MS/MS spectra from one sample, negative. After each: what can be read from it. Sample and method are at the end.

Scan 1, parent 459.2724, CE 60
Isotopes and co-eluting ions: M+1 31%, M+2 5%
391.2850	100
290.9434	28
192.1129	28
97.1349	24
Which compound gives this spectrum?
Composition C25H40NaO6-; not identified further. Another ion of the same compound would help confirm this. RT = 5.7 min

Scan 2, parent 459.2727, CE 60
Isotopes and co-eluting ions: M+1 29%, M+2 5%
391.2841	100
69.0328	85	C2H6NaO-
345.2764	80
231.8431	54
120.9073	47
Identity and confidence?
Composition C25H40NaO6-; not identified further. Another ion of the same compound would help confirm this. RT = 6.1 min

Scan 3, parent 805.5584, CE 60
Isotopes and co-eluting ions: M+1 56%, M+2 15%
391.2850	100	C22H40NaO4-
69.0330	95	C2H6NaO-
345.2797	85	C21H38NaO2-
57.0329	36
343.2614	29
342.1530	28
559.2204	24
756.0173	23
396.0070	22
What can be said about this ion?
Composition C48H78NaO8-; not identified further. Another ion of the same compound would help confirm this. RT = 7.2 min

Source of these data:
Species: Rattus norvegicus
MS platform: Thermo Q Exactive Orbitrap
Preparation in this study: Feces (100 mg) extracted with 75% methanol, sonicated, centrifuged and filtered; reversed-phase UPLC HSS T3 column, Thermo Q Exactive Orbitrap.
Sample metadata: material: feces; health: CCl4-induced liver fibrosis; dose: 100 mg/kg body weight; time: 2 weeks
Title: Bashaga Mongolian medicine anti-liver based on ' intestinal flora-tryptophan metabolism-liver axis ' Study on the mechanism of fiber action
